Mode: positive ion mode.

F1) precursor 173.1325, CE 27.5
55.0551 = 9 C4H7+, 72.9378 = 3, 79.0548 = 2, 81.0706 = 4, 83.0498 = 8
91.0548 = 14 C7H7+ (C6H10 lost), 101.0602 = 6, 105.0703 = 12 C8H9+ (C5H8 lost), 111.0444 = 7, 115.0544 = 3
116.0624 = 3, 117.0703 = 5 C9H9+ (C4H8 lost), 119.0858 = 9 C9H11+ (C4H6 lost), 129.0551 = 4, 129.0700 = 10 C10H9+ (C3H8 lost)
130.0780 = 2, 131.0856 = 100 C10H11+ (C3H6 lost), 132.0887 = 3, 143.0856 = 16 C11H11+ (C2H6 lost), 144.0935 = 6
145.1012 = 20 C11H13+ (C2H4 lost), 155.0704 = 4, 158.1090 = 20 C12H14+•, 171.1166 = 2, 173.1326 = 53 C13H17+ precursor
Result: Composition C13H17+; not identified further.

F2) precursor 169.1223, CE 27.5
55.0552 = 8 C4H7+, 56.9655 = 7, 57.0708 = 11 C4H9+, 65.0393 = 8 C5H5+, 67.0551 = 32 C5H7+
69.0706 = 11 C5H9+, 71.0497 = 8 C4H7O+ (C6H10O lost), 79.0548 = 8 C6H7+ (C4H10O2 lost), 81.0342 = 13 C5H5O+ (C5H12O lost), 81.0705 = 21 C6H9+ (C4H8O2 lost)
83.0863 = 9 C6H11+ (C4H6O2 lost), 93.0704 = 10 C7H9+ (C3H8O2 lost), 95.0496 = 8 C6H7O+ (C4H10O lost), 95.0861 = 11 C7H11+ (C3H6O2 lost), 107.0860 = 7 C8H11+ (C2H6O2 lost)
109.0288 = 21, 109.0653 = 11 C7H9O+ (C3H8O lost), 109.1016 = 89 C8H13+ (C2H4O2 lost), 111.0081 = 17, 111.0447 = 9 C6H7O2+ (C4H10 lost)
111.0808 = 100 C7H11O+ (C3H6O lost), 123.0440 = 8, 123.0807 = 9 C8H11O+ (C2H6O lost), 126.0314 = 21, 127.1119 = 78 C8H15O+ (C2H2O lost)
141.0546 = 49, 141.0691 = 10, 169.1224 = 8 C10H17O2+ precursor
Result: Composition C10H17O2+; not identified further.

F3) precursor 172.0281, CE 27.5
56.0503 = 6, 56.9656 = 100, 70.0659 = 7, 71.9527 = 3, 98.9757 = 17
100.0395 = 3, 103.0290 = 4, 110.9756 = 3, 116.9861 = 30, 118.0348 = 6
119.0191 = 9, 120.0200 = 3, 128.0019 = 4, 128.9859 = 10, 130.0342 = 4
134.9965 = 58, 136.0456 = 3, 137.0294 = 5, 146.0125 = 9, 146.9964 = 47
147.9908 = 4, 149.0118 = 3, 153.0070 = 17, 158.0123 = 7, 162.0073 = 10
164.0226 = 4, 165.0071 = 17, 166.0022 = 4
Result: Not annotated.

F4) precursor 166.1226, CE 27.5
55.0550 = 10 C4H7+, 56.0503 = 4, 56.9656 = 8, 67.0550 = 7 C5H7+ (C5H9NO lost), 68.0501 = 5 C4H6N+ (C6H10O lost)
69.0342 = 42 C4H5O+ (C6H11N lost), 69.0706 = 4 C5H9+ (C5H7NO lost), 70.0659 = 25 C4H8N+ (C6H8O lost), 78.0470 = 4, 79.0549 = 15 C6H7+ (C4H9NO lost)
80.0501 = 4, 81.0705 = 60 C6H9+ (C4H7NO lost), 86.0606 = 44 C4H8NO+ (C6H8 lost), 93.0704 = 7 C7H9+ (C3H7NO lost), 95.0497 = 5 C6H7O+ (C4H9N lost)
96.0812 = 32 C6H10N+ (C4H6O lost), 98.0605 = 100 C5H8NO+ (C5H8 lost), 112.0760 = 24 C6H10NO+ (C4H6 lost), 119.0191 = 4, 120.0199 = 10
120.0811 = 13 C8H10N+ (C2H6O lost), 121.0167 = 5, 123.0444 = 4, 124.0758 = 82 C7H10NO+ (C3H6 lost), 138.0304 = 6
142.9670 = 12, 143.0361 = 5, 166.1220 = 21 C10H16NO+ precursor
Result: Composition C10H16NO+; not identified further.

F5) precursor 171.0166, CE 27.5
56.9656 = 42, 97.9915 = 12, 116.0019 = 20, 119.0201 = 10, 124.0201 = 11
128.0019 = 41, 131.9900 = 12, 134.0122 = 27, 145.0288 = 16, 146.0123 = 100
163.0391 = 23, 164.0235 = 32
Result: Unassigned.

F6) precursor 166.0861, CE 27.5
79.0550 = 2 C6H7+ (C3H5NO2 lost), 93.0703 = 3 C7H9+ (C2H3NO2 lost), 103.0546 = 16 C8H7+ (CH5NO2 lost), 107.0495 = 2 C7H7O+ (C2H5NO lost), 120.0810 = 100 C8H10N+ (CH2O2 lost)
121.0845 = 2
Result: Neutral formula C9H11NO2 ([M+H]+); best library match Phenylalanine, SMILES NC(Cc1ccccc1)C(=O)O. Isomers are not excluded.

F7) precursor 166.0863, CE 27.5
93.0704 = 3 C7H9+ (C2H3NO2 lost), 103.0546 = 13 C8H7+ (CH5NO2 lost), 107.0494 = 2 C7H7O+ (C2H5NO lost), 120.0809 = 100 C8H10N+ (CH2O2 lost), 121.0843 = 3
131.0492 = 2 C9H7O+ (H2O + NH3 lost)
Result: Neutral formula C9H11NO2 ([M+H]+); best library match Phenylalanine, SMILES NC(Cc1ccccc1)C(=O)O.

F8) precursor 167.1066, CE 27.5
53.0394 = 4 C4H5+, 55.0186 = 8 C3H3O+, 55.0550 = 7 C4H7+, 67.0550 = 12 C5H7+, 69.0343 = 9 C4H5O+ (C6H10O lost)
79.0549 = 52 C6H7+ (C4H8O2 lost), 81.0705 = 17 C6H9+ (C4H6O2 lost), 83.0497 = 4, 91.0547 = 45 C7H7+ (C3H8O2 lost), 93.0704 = 81 C7H9+ (C3H6O2 lost)
95.0496 = 12 C6H7O+ (C4H8O lost), 95.0859 = 4 C7H11+ (C3H4O2 lost), 105.0702 = 44 C8H9+ (C2H6O2 lost), 107.0495 = 8 C7H7O+ (C3H8O lost), 107.0858 = 100 C8H11+ (C2H4O2 lost)
109.0651 = 34 C7H9O+ (C3H6O lost), 109.1014 = 11 C8H13+ (C2H2O2 lost), 116.0619 = 5, 119.0856 = 12 C9H11+ (CH4O2 lost), 121.0649 = 17 C8H9O+ (C2H6O lost)
121.1013 = 49 C9H13+ (CH2O2 lost), 122.0727 = 13 C8H10O+•, 123.0441 = 6 C7H7O2+ (C3H8 lost), 123.0806 = 8 C8H11O+ (C2H4O lost), 131.0855 = 30 C10H11+ (2 H2O lost)
137.0961 = 50 C9H13O+ (CH2O lost), 149.0960 = 48 C10H13O+ (H2O lost), 167.1067 = 17 C10H15O2+ precursor
Result: Composition C10H15O2+; not identified further.

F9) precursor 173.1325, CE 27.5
55.0551 = 17 C4H7+, 59.0499 = 3, 67.0551 = 3, 72.9378 = 5, 79.0549 = 3
81.0705 = 5 C6H9+ (C7H8 lost), 83.0498 = 14, 90.9481 = 4, 91.0548 = 17 C7H7+ (C6H10 lost), 101.0601 = 10
105.0703 = 16 C8H9+ (C5H8 lost), 111.0445 = 12, 115.0543 = 3, 116.0624 = 4, 117.0702 = 8 C9H9+ (C4H8 lost)
119.0858 = 16 C9H11+ (C4H6 lost), 128.0625 = 3, 129.0551 = 7, 129.0699 = 14 C10H9+ (C3H8 lost), 130.0779 = 4
131.0856 = 100 C10H11+ (C3H6 lost), 143.0856 = 26 C11H11+ (C2H6 lost), 144.0935 = 9, 145.1012 = 34 C11H13+ (C2H4 lost), 146.0602 = 3
155.0703 = 8, 158.1091 = 32 C12H14+•, 173.1326 = 79 C13H17+ precursor
Result: Composition C13H17+; not identified further.

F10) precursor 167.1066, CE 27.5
55.0187 = 6 C3H3O+, 55.0551 = 7 C4H7+, 67.0550 = 11 C5H7+, 69.0342 = 14 C4H5O+ (C6H10O lost), 79.0549 = 43 C6H7+ (C4H8O2 lost)
81.0705 = 30 C6H9+ (C4H6O2 lost), 91.0548 = 56 C7H7+ (C3H8O2 lost), 93.0704 = 100 C7H9+ (C3H6O2 lost), 95.0496 = 11 C6H7O+ (C4H8O lost), 95.0859 = 5 C7H11+ (C3H4O2 lost)
103.0546 = 5 C8H7+ (C2H8O2 lost), 105.0703 = 37 C8H9+ (C2H6O2 lost), 107.0495 = 9 C7H7O+ (C3H8O lost), 107.0859 = 92 C8H11+ (C2H4O2 lost), 109.0651 = 67 C7H9O+ (C3H6O lost)
109.1015 = 17 C8H13+ (C2H2O2 lost), 116.0622 = 6, 119.0857 = 15 C9H11+ (CH4O2 lost), 121.0650 = 22 C8H9O+ (C2H6O lost), 121.1014 = 68 C9H13+ (CH2O2 lost)
122.0728 = 18 C8H10O+•, 123.0442 = 6 C7H7O2+ (C3H8 lost), 123.0808 = 9 C8H11O+ (C2H4O lost), 125.0963 = 4 C8H13O+ (C2H2O lost), 131.0856 = 25 C10H11+ (2 H2O lost)
137.0961 = 83 C9H13O+ (CH2O lost), 149.0961 = 26 C10H13O+ (H2O lost), 167.1067 = 14 C10H15O2+ precursor
Result: Composition C10H15O2+; not identified further.

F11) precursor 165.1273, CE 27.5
55.0551 = 4, 67.0550 = 5 C5H7+ (C6H10O lost), 69.0706 = 2, 79.0548 = 3, 81.0705 = 6 C6H9+ (C5H8O lost)
83.0862 = 2, 91.0547 = 3, 93.0703 = 2, 95.0496 = 100 C6H7O+ (C5H10 lost), 95.0859 = 5 C7H11+ (C4H6O lost)
96.0528 = 3, 105.0702 = 4, 107.0859 = 8 C8H11+ (C3H6O lost), 109.0651 = 16 C7H9O+ (C4H8 lost), 109.1014 = 4
119.0191 = 3, 119.0857 = 5 C9H11+ (C2H6O lost), 121.1014 = 2, 137.0961 = 5 C9H13O+ (C2H4 lost), 142.0348 = 2
147.0439 = 2, 147.1168 = 6 C11H15+ (H2O lost), 165.1274 = 35 C11H17O+ precursor
Result: Composition C11H17O+; not identified further.

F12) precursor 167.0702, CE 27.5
53.0394 = 2, 55.0552 = 2, 56.9657 = 3, 65.0393 = 2, 66.0471 = 9
67.0550 = 3, 69.0706 = 3, 78.0470 = 2, 79.0548 = 16 C6H7+ (C3H4O3 lost), 81.0705 = 6 C6H9+ (C3H2O3 lost)
83.0497 = 2, 91.0547 = 6 C7H7+ (C2H4O3 lost), 93.0703 = 5 C7H9+ (C2H2O3 lost), 94.0418 = 27 C6H6O+•, 95.0498 = 5 C6H7O+ (C3H4O2 lost)
107.0495 = 8 C7H7O+ (C2H4O2 lost), 107.0859 = 4, 109.0651 = 4, 121.0167 = 4, 121.1014 = 4
122.0364 = 50 C7H6O2+•, 123.0449 = 4, 124.0524 = 2, 137.0596 = 100 C8H9O2+ (CH2O lost), 138.0630 = 4
139.0275 = 2, 139.0753 = 3, 167.0703 = 60
Result: Composition C9H11O3+; not identified further.

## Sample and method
Study organism: Sesbania cannabina
Mass spectrometer: Q Exactive
Title: Reference metabolome of Sesbania cannabina, several tissues, redundant spectra removed
